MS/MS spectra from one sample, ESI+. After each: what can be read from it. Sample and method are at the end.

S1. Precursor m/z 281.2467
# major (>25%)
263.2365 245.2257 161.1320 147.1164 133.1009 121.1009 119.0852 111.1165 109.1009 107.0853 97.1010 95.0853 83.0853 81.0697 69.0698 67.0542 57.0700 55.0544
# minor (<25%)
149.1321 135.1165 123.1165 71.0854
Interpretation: Ion formula C18H33O2+; adduct and structure open. Class: Fatty Acyls. Retention time: 0.0 min.
Peaks:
263.2365: C18H31O+ (loss of H2O)
245.2257: C18H29+ (loss of 2 H2O)
149.1321: C11H17+
147.1164: C11H15+
135.1165: C10H15+
133.1009: C10H13+
123.1165: C9H15+
121.1009: C9H13+
119.0852: C9H11+
111.1165: C8H15+
109.1009: C8H13+
107.0853: C8H11+
97.1010: C7H13+
95.0853: C7H11+
83.0853: C6H11+
81.0697: C6H9+
71.0854: C5H11+
69.0698: C5H9+
67.0542: C5H7+
57.0700: C4H9+
55.0544: C4H7+

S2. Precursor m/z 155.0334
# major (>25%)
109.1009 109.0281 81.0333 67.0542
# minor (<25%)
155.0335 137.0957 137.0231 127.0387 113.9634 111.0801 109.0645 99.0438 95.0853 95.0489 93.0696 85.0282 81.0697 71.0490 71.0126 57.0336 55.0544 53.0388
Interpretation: Level 3: related to the [M+H]+ ion of 2-(hydroxymethyl)benzoic acid, O=C(O)c1ccccc1CO, with +O -CH2 (+1.9793 Da). Formula C7H6O4, [M+H]+. The formula is firmer than the structure. Retention time: 0.0 min.
Peaks:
155.0335: precursor
137.0231: C7H5O3+ (loss of H2O)
127.0387: C6H7O3+ (loss of CO)
109.0281: C6H5O2+ (loss of CH2O2)
99.0438: C5H7O2+ (loss of C2O2)
85.0282: C4H5O2+ (loss of C3H2O2)
81.0333: C5H5O+ (loss of C2H2O3)
71.0490: C4H7O+ (loss of C3O3)
71.0126: C3H3O2+ (loss of C4H4O2)
67.0542: C5H7+ (loss of C2O4)
57.0336: C3H5O+ (loss of C4H2O3)
55.0544: C4H7+ (loss of C3O4)
53.0388: C4H5+

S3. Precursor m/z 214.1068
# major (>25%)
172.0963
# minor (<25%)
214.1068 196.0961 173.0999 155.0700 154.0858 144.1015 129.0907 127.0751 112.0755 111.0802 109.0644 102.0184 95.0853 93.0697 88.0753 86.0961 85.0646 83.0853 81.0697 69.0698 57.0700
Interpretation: Ion formula C10H16NO4+; adduct and structure open. Retention time: 0.1 min.
Peaks:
214.1068: precursor
172.0963: C8H14NO3+ (loss of C2H2O)
86.0961: C5H12N+
85.0646: C5H9O+
57.0700: C4H9+

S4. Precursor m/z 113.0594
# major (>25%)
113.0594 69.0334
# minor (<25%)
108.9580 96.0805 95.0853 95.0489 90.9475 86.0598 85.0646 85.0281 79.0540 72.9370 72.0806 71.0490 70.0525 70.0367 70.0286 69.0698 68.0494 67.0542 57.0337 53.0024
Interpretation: Ion formula C6H9O2+; adduct and structure open. Retention time: 0.1 min.
Peaks:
113.0594: precursor
95.0489: C6H7O+ (loss of H2O)
85.0646: C5H9O+ (loss of CO)
71.0490: C4H7O+ (loss of C2H2O)
69.0698: C5H9+ (loss of CO2)
69.0334: C4H5O+ (loss of C2H4O)
67.0542: C5H7+ (loss of CH2O2)
57.0337: C3H5O+ (loss of C3H4O)

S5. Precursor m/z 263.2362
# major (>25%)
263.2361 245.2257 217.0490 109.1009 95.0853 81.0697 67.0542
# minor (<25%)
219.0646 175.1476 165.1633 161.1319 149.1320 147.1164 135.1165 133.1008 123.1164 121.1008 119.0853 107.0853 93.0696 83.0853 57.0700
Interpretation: Ion formula C18H31O+; adduct and structure open. Class: Fatty Acyls. May be an in-source fragment of S1. Retention time: 0.1 min.
Peaks:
263.2361: precursor
245.2257: C18H29+ (loss of H2O)
175.1476: C13H19+ (loss of C5H12O)
165.1633: C12H21+ (loss of C6H10O)
161.1319: C12H17+
149.1320: C11H17+
147.1164: C11H15+
135.1165: C10H15+
133.1008: C10H13+
123.1164: C9H15+
121.1008: C9H13+
119.0853: C9H11+
109.1009: C8H13+
107.0853: C8H11+
95.0853: C7H11+
93.0696: C7H9+
83.0853: C6H11+
81.0697: C6H9+
67.0542: C5H7+
57.0700: C4H9+

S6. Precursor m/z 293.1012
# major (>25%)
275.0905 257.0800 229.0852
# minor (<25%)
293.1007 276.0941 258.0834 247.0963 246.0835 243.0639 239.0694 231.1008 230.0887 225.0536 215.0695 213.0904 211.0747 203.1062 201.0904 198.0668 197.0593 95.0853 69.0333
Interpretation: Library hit: Altenuene; C15H16O6; [M+H]+; COc1cc(O)c2c(c1)C1=CC(O)C(O)CC1(C)OC2=O. (Benzopyrans). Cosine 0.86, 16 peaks. Retention time: 0.1 min.
Peaks:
293.1007: precursor
275.0905: C15H15O5+ (loss of H2O)
257.0800: C15H13O4+ (loss of 2 H2O)
239.0694: C15H11O3+ (loss of 3 H2O)
231.1008: C14H15O3+ (loss of CH2O3)
229.0852: C14H13O3+ (loss of CH2O2 + H2O)
225.0536: C14H9O3+ (loss of CH8O3)
215.0695: C13H11O3+ (loss of C2H6O3)
213.0904: C14H13O2+ (loss of CH4O4)
211.0747: C14H11O2+ (loss of CH6O4)
203.1062: C13H15O2+ (loss of C2H2O4)
201.0904: C13H13O2+ (loss of C2H4O4)
197.0593: C13H9O2+ (loss of C2H8O4)
69.0333: C4H5O+

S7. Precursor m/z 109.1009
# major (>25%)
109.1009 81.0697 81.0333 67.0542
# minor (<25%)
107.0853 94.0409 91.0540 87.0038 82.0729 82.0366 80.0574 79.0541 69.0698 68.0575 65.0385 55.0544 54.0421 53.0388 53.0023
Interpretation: Ion formula C8H13+; adduct and structure open. Retention time: 0.1 min.
Peaks:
109.1009: precursor
81.0697: C6H9+ (loss of C2H4)
79.0541: C6H7+ (loss of C2H6)
67.0542: C5H7+ (loss of C3H6)
55.0544: C4H7+ (loss of C4H6)
53.0388: C4H5+ (loss of C4H8)

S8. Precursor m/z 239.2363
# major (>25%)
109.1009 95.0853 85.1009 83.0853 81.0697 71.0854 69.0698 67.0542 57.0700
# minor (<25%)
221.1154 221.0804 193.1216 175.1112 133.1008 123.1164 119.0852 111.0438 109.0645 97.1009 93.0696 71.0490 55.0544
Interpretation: Ion formula C16H31O+; adduct and structure open. Class: Fatty Acyls. Retention time: 0.1 min.
Peaks:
123.1164: C9H15+
109.1009: C8H13+
97.1009: C7H13+
95.0853: C7H11+
93.0696: C7H9+
85.1009: C6H13+
83.0853: C6H11+
81.0697: C6H9+
71.0854: C5H11+
71.0490: C4H7O+
69.0698: C5H9+
67.0542: C5H7+
57.0700: C4H9+
55.0544: C4H7+

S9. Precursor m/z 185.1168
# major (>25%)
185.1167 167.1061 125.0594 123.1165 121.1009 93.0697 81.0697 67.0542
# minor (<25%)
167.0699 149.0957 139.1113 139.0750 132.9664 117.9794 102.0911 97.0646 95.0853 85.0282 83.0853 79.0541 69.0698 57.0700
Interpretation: Likely formula C10H16O3 ([M+H]+, ion C10H17O3+). Retention time: 0.1 min.
Peaks:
185.1167: precursor
167.1061: C10H15O2+ (loss of H2O)
149.0957: C10H13O+ (loss of 2 H2O)
139.1113: C9H15O+ (loss of CH2O2)
139.0750: C8H11O2+ (loss of C2H6O)
125.0594: C7H9O2+ (loss of C3H8O)
123.1165: C9H15+ (loss of CH2O3)
121.1009: C9H13+ (loss of CH2O2 + H2O)
97.0646: C6H9O+ (loss of C4H8O2)
95.0853: C7H11+ (loss of C3H6O3)
93.0697: C7H9+ (loss of C3H8O3)
85.0282: C4H5O2+
83.0853: C6H11+
81.0697: C6H9+
79.0541: C6H7+
69.0698: C5H9+
67.0542: C5H7+
57.0700: C4H9+

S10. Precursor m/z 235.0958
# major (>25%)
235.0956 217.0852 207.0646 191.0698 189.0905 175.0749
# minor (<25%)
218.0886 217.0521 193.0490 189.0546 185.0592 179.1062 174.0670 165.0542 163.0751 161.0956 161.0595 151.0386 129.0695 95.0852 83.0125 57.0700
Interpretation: Likely formula C13H14O4 ([M+H]+, ion C13H15O4+). Retention time: 0.1 min.
Peaks:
235.0956: precursor
217.0852: C13H13O3+ (loss of H2O)
207.0646: C11H11O4+ (loss of C2H4)
193.0490: C10H9O4+ (loss of C3H6)
191.0698: C11H11O3+ (loss of C2H4O)
189.0905: C12H13O2+ (loss of CH2O2)
189.0546: C11H9O3+ (loss of C2H6O)
185.0592: C12H9O2+ (loss of CH6O2)
179.1062: C11H15O2+ (loss of C2O2)
175.0749: C11H11O2+ (loss of C2H4O2)
174.0670: C11H10O2+•
165.0542: C9H9O3+ (loss of C4H6O)
163.0751: C10H11O2+ (loss of C3H4O2)
161.0956: C11H13O+ (loss of C2H2O3)
161.0595: C10H9O2+ (loss of C3H6O2)
151.0386: C8H7O3+ (loss of C5H8O)
129.0695: C10H9+
95.0852: C7H11+
83.0125: C4H3O2+
57.0700: C4H9+

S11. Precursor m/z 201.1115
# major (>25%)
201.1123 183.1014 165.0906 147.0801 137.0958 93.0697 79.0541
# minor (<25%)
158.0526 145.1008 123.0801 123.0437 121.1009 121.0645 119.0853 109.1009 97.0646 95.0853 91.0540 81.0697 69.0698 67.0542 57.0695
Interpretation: Ion formula C10H17O4+; adduct and structure open. Retention time: 0.1 min.
Peaks:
201.1123: precursor
183.1014: C10H15O3+ (loss of H2O)
165.0906: C10H13O2+ (loss of 2 H2O)
147.0801: C10H11O+ (loss of 3 H2O)
137.0958: C9H13O+ (loss of CH2O2 + H2O)
123.0801: C8H11O+ (loss of C2H6O3)
123.0437: C7H7O2+ (loss of C3H10O2)
121.1009: C9H13+ (loss of CH4O4)
121.0645: C8H9O+ (loss of C2H8O3)
119.0853: C9H11+ (loss of CH6O4)
109.1009: C8H13+ (loss of C2H4O4)
97.0646: C6H9O+
95.0853: C7H11+
93.0697: C7H9+
91.0540: C7H7+
81.0697: C6H9+
79.0541: C6H7+
69.0698: C5H9+
67.0542: C5H7+
57.0695: C4H9+

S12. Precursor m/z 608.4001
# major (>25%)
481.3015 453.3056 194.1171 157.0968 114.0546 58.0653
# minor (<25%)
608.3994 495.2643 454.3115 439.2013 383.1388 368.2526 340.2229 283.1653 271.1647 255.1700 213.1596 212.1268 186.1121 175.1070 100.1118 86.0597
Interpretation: Likely formula C31H53N5O7 ([M+H]+, ion C31H54N5O7+). Class: Peptidomimetics. Retention time: 0.1 min.
Ranked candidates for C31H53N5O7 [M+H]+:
CCC(C)C1NC(=O)C2CCCN2C(=O)C(C(C)CC)OC(=O)CCNC(=O)C(C)N(C)C(=O)C(C(C)CC)N(C)C1=O (7%)
CCC(C)C1N=C(O)C2CCCN2C(=O)C(CC(C)C)OC(=O)CCN=C(O)C(C)N(C)C(=O)C(C(C)CC)N(C)C1=O (6%)
something else (87%)
Peaks:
608.3994: precursor
481.3015: C24H41N4O6+
453.3056: C23H41N4O5+
368.2526: C19H34N3O4+
340.2229: C17H30N3O4+
283.1653: C14H23N2O4+
271.1647: C13H23N2O4+
255.1700: C13H23N2O3+
213.1596: C11H21N2O2+
212.1268: C11H18NO3+
194.1171: C11H16NO2+
186.1121: C9H16NO3+
175.1070: C7H15N2O3+
157.0968: C7H13N2O2+
114.0546: C5H8NO2+
100.1118: C6H14N+
86.0597: C4H8NO+
58.0653: C3H8N+

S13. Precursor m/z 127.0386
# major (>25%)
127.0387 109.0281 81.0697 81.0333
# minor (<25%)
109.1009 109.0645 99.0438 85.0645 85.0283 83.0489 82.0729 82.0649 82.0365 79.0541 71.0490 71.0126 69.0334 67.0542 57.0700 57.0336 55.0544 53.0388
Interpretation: Ion formula C6H7O3+; adduct and structure open. Retention time: 0.1 min.
Peaks:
127.0387: precursor
109.0281: C6H5O2+ (loss of H2O)
99.0438: C5H7O2+ (loss of CO)
85.0283: C4H5O2+ (loss of C2H2O)
83.0489: C5H7O+ (loss of CO2)
81.0333: C5H5O+ (loss of CH2O2)
71.0490: C4H7O+ (loss of C2O2)
69.0334: C4H5O+ (loss of C2H2O2)
57.0336: C3H5O+ (loss of C3H2O2)
55.0544: C4H7+ (loss of C2O3)
53.0388: C4H5+ (loss of C2H2O3)

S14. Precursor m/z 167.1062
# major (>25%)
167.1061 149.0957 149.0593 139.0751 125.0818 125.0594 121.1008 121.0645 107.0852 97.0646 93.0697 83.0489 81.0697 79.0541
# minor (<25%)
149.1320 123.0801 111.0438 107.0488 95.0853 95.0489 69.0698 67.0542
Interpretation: Ion formula C10H15O2+; adduct and structure open. Retention time: 0.1 min.
Peaks:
167.1061: precursor
149.0957: C10H13O+ (loss of H2O)
139.0751: C8H11O2+ (loss of C2H4)
125.0594: C7H9O2+ (loss of C3H6)
123.0801: C8H11O+ (loss of C2H4O)
121.1008: C9H13+ (loss of CH2O2)
121.0645: C8H9O+ (loss of C2H6O)
111.0438: C6H7O2+ (loss of C4H8)
107.0852: C8H11+ (loss of C2H4O2)
107.0488: C7H7O+ (loss of C3H8O)
97.0646: C6H9O+ (loss of C4H6O)
95.0853: C7H11+ (loss of C3H4O2)
95.0489: C6H7O+ (loss of C4H8O)
93.0697: C7H9+ (loss of C3H6O2)
83.0489: C5H7O+ (loss of C5H8O)
81.0697: C6H9+ (loss of C4H6O2)
79.0541: C6H7+ (loss of C4H8O2)
69.0698: C5H9+ (loss of C5H6O2)
67.0542: C5H7+

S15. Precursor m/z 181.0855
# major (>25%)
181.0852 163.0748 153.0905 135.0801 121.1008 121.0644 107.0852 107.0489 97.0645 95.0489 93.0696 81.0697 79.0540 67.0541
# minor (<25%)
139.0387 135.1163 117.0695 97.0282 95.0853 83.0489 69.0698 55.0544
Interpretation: Ion formula C10H13O3+; adduct and structure open. Retention time: 0.1 min.
Peaks:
181.0852: precursor
163.0748: C10H11O2+ (loss of H2O)
153.0905: C9H13O2+ (loss of CO)
139.0387: C7H7O3+ (loss of C3H6)
135.0801: C9H11O+ (loss of CH2O2)
121.0644: C8H9O+ (loss of C2H4O2)
117.0695: C9H9+ (loss of CH2O2 + H2O)
107.0852: C8H11+ (loss of C2H2O3)
107.0489: C7H7O+ (loss of C3H6O2)
97.0645: C6H9O+ (loss of C4H4O2)
97.0282: C5H5O2+ (loss of C5H8O)
95.0853: C7H11+ (loss of C3H2O3)
95.0489: C6H7O+ (loss of C4H6O2)
93.0696: C7H9+ (loss of C3H4O3)
83.0489: C5H7O+ (loss of C5H6O2)
81.0697: C6H9+
79.0540: C6H7+
69.0698: C5H9+
67.0541: C5H7+
55.0544: C4H7+

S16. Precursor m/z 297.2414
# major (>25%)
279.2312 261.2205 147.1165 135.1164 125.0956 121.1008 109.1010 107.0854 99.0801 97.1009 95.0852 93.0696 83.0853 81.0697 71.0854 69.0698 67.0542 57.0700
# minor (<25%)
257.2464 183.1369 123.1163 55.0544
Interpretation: Ion formula C18H33O3+; adduct and structure open. May be an in-source fragment. Retention time: 0.1 min.
Peaks:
279.2312: C18H31O2+ (loss of H2O)
261.2205: C18H29O+ (loss of 2 H2O)
183.1369: C11H19O2+
147.1165: C11H15+
135.1164: C10H15+
125.0956: C8H13O+
123.1163: C9H15+
121.1008: C9H13+
109.1010: C8H13+
107.0854: C8H11+
99.0801: C6H11O+
97.1009: C7H13+
95.0852: C7H11+
93.0696: C7H9+
83.0853: C6H11+
81.0697: C6H9+
71.0854: C5H11+
69.0698: C5H9+
67.0542: C5H7+
57.0700: C4H9+
55.0544: C4H7+

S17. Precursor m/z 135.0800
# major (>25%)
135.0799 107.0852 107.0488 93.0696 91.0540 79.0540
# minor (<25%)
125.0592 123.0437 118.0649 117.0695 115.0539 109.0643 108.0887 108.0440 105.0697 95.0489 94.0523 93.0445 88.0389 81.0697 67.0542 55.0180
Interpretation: Ion formula C9H11O+; adduct and structure open. Possibly an in-source product of S15. Retention time: 0.1 min.
Peaks:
135.0799: precursor
117.0695: C9H9+ (loss of H2O)
109.0643: C7H9O+ (loss of C2H2)
107.0852: C8H11+ (loss of CO)
107.0488: C7H7O+ (loss of C2H4)
105.0697: C8H9+ (loss of CH2O)
95.0489: C6H7O+ (loss of C3H4)
93.0696: C7H9+ (loss of C2H2O)
91.0540: C7H7+ (loss of C2H4O)
81.0697: C6H9+ (loss of C3H2O)
79.0540: C6H7+ (loss of C3H4O)
67.0542: C5H7+ (loss of C4H4O)
55.0180: C3H3O+ (loss of C6H8)

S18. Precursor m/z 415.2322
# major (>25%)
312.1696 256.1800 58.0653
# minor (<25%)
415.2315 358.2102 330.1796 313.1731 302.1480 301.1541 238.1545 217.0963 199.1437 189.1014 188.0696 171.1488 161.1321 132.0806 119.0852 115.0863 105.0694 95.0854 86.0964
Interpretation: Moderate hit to Tentoxin, CC(C)CC1NC(=O)C(C)N(C)C(=O)CNC(=O)C(=Cc2ccccc2)N(C)C1=O; C22H30N4O4 as [M+H]+. The formula is firmer than the structure. Class: Organic acids and derivatives > Carboxylic acids and derivatives. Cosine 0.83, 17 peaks. Retention time: 0.1 min.
Peaks:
415.2315: precursor
330.1796: C18H24N3O3+ (loss of C4H7NO)
312.1696: C18H22N3O2+
301.1541: C17H21N2O3+
256.1800: C16H22N3+
238.1545: C12H20N3O2+
217.0963: C12H13N2O2+
199.1437: C10H19N2O2+
189.1014: C11H13N2O+
188.0696: C11H10NO2+
171.1488: C9H19N2O+
132.0806: C9H10N+
115.0863: C5H11N2O+
86.0964: C5H12N+
58.0653: C3H8N+

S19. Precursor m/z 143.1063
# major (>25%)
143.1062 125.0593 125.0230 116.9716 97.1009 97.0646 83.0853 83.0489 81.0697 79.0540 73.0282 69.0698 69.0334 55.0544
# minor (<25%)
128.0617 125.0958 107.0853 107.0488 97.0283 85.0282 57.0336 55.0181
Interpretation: Ion formula C8H15O2+; adduct and structure open. Retention time: 0.1 min.
Peaks:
143.1062: precursor
125.0958: C8H13O+ (loss of H2O)
107.0853: C8H11+ (loss of 2 H2O)
97.1009: C7H13+ (loss of CH2O2)
97.0646: C6H9O+ (loss of C2H6O)
85.0282: C4H5O2+ (loss of C4H10)
83.0853: C6H11+ (loss of C2H4O2)
83.0489: C5H7O+ (loss of C3H8O)
81.0697: C6H9+ (loss of C2H6O2)
79.0540: C6H7+ (loss of C2H8O2)
73.0282: C3H5O2+ (loss of C5H10)
69.0698: C5H9+ (loss of C3H6O2)
69.0334: C4H5O+ (loss of C4H10O)
57.0336: C3H5O+ (loss of C5H10O)
55.0544: C4H7+ (loss of C4H8O2)
55.0181: C3H3O+ (loss of C5H12O)

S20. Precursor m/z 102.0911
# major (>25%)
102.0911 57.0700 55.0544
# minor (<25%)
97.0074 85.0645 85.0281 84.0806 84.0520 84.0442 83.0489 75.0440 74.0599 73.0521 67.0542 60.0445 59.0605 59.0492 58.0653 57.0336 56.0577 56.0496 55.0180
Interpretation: Ion formula C5H12NO+; adduct and structure open. Retention time: 0.1 min.
Peaks:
102.0911: precursor
85.0645: C5H9O+ (loss of NH3)
84.0806: C5H10N+ (loss of H2O)
74.0599: C3H8NO+ (loss of C2H4)
67.0542: C5H7+ (loss of H2O + NH3)
60.0445: C2H6NO+ (loss of C3H6)
59.0492: C3H7O+ (loss of C2H5N)
58.0653: C3H8N+ (loss of C2H4O)
57.0700: C4H9+ (loss of CH3NO)
57.0336: C3H5O+ (loss of C2H7N)
56.0496: C3H6N+ (loss of C2H6O)
55.0544: C4H7+ (loss of CH5NO)

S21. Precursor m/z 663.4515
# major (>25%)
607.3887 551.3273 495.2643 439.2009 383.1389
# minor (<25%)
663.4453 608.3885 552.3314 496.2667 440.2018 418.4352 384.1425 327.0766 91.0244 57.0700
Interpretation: C42H63O4P, seen as [M+H]+. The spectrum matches Tris(2,4-di-tert-butylphenyl)phosphate, CC(C)(C)c1ccc(OP(=O)(Oc2ccc(C(C)(C)C)cc2C(C)(C)C)Oc2ccc(C(C)(C)C)cc2C(C)(C)C)c(C(C)(C)C)c1 (MSI level 2). Class: Organic phosphoric acids and derivatives. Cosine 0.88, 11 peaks. Retention time: 0.1 min.
Peaks:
663.4453: precursor
607.3887: C38H56O4P+ (loss of C4H8)
551.3273: C34H48O4P+
495.2643: C30H40O4P+
439.2009: C26H32O4P+
383.1389: C22H24O4P+
327.0766: C18H16O4P+

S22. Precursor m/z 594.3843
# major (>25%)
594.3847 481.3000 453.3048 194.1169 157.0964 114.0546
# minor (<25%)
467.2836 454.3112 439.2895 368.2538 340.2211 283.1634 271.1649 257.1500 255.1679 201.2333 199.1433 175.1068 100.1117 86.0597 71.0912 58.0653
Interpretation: Likely formula C30H51N5O7 ([M+H]+, ion C30H52N5O7+). Class: Peptidomimetics. Retention time: 0.1 min.
Ranked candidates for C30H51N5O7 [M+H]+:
Destruxin B, CCC(C)C1N=C(O)C2CCCN2C(=O)C(CC(C)C)OC(=O)CCN=C(O)C(C)N(C)C(=O)C(C(C)C)N(C)C1=O (30%)
Bursaphelocide-B, CCC(C)C1N=C(O)C2CCCN2C(=O)C(C(C)CC)OC(=O)CCN=C(O)C(C)N(C)C(=O)C(C(C)C)N(C)C1=O (5%)
CCC(C)C1OC(=O)CCNC(=O)C(C)N(C)C(=O)C(C(C)C)N(C)C(=O)C(CC(C)C)NC(=O)C2CCCN2C1=O (3%)
something else (62%)
Peaks:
594.3847: precursor
481.3000: C24H41N4O6+
467.2836: C23H39N4O6+
453.3048: C23H41N4O5+
439.2895: C22H39N4O5+
368.2538: C19H34N3O4+
340.2211: C17H30N3O4+
271.1649: C13H23N2O4+
199.1433: C10H19N2O2+
194.1169: C11H16NO2+
175.1068: C7H15N2O3+
157.0964: C7H13N2O2+
114.0546: C5H8NO2+
100.1117: C6H14N+
86.0597: C4H8NO+
58.0653: C3H8N+

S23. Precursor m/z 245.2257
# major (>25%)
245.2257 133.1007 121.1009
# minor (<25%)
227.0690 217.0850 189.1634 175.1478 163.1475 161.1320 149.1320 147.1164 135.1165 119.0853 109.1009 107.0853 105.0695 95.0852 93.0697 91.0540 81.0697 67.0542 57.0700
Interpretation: Formula only (level 4): ion C18H29+; adduct uncertain. Retention time: 0.1 min.
Peaks:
245.2257: precursor
189.1634: C14H21+ (loss of C4H8)
175.1478: C13H19+ (loss of C5H10)
163.1475: C12H19+ (loss of C6H10)
161.1320: C12H17+ (loss of C6H12)
149.1320: C11H17+ (loss of C7H12)
147.1164: C11H15+ (loss of C7H14)
135.1165: C10H15+
133.1007: C10H13+
121.1009: C9H13+
119.0853: C9H11+
109.1009: C8H13+
107.0853: C8H11+
105.0695: C8H9+
95.0852: C7H11+
93.0697: C7H9+
91.0540: C7H7+
81.0697: C6H9+
67.0542: C5H7+
57.0700: C4H9+

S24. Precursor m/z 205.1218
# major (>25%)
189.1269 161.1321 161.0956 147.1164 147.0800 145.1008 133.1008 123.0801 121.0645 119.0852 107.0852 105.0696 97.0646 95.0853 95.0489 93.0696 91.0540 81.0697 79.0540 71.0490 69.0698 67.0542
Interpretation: Formula only (level 4): ion C13H17O2+; adduct uncertain. Retention time: 0.1 min.
Peaks:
161.1321: C12H17+ (loss of CO2)
161.0956: C11H13O+ (loss of C2H4O)
147.1164: C11H15+ (loss of C2H2O2)
147.0800: C10H11O+ (loss of C3H6O)
145.1008: C11H13+ (loss of C2H4O2)
133.1008: C10H13+ (loss of C3H4O2)
123.0801: C8H11O+ (loss of C5H6O)
121.0645: C8H9O+ (loss of C5H8O)
119.0852: C9H11+ (loss of C4H6O2)
107.0852: C8H11+ (loss of C5H6O2)
105.0696: C8H9+
97.0646: C6H9O+
95.0853: C7H11+
95.0489: C6H7O+
93.0696: C7H9+
91.0540: C7H7+
81.0697: C6H9+
79.0540: C6H7+
71.0490: C4H7O+
69.0698: C5H9+
67.0542: C5H7+

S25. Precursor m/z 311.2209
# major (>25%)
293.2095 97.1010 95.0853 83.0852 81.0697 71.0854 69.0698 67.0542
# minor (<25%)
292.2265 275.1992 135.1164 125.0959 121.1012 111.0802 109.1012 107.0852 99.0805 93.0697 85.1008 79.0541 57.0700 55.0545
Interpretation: Level 3: related to FA 18:2;O, with +O -H2 (+13.9793 Da). That gives C18H30O4 ([M+H]+). Probably CH2 oxidized to a carbonyl; the site is not known. The scaffold is a hypothesis. Retention time: 0.2 min.
Peaks:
293.2095: C18H29O3+ (loss of H2O)
275.1992: C18H27O2+ (loss of 2 H2O)
135.1164: C10H15+
125.0959: C8H13O+
121.1012: C9H13+
111.0802: C7H11O+
109.1012: C8H13+
107.0852: C8H11+
99.0805: C6H11O+
97.1010: C7H13+
95.0853: C7H11+
93.0697: C7H9+
85.1008: C6H13+
83.0852: C6H11+
81.0697: C6H9+
79.0541: C6H7+
71.0854: C5H11+
69.0698: C5H9+
67.0542: C5H7+
57.0700: C4H9+
55.0545: C4H7+

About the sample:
Species: Alternaria
MS platform: Q Exactive
Run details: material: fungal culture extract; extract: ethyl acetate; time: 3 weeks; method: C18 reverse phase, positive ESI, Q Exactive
Title: Chemical and Genetic Fungal Diversity
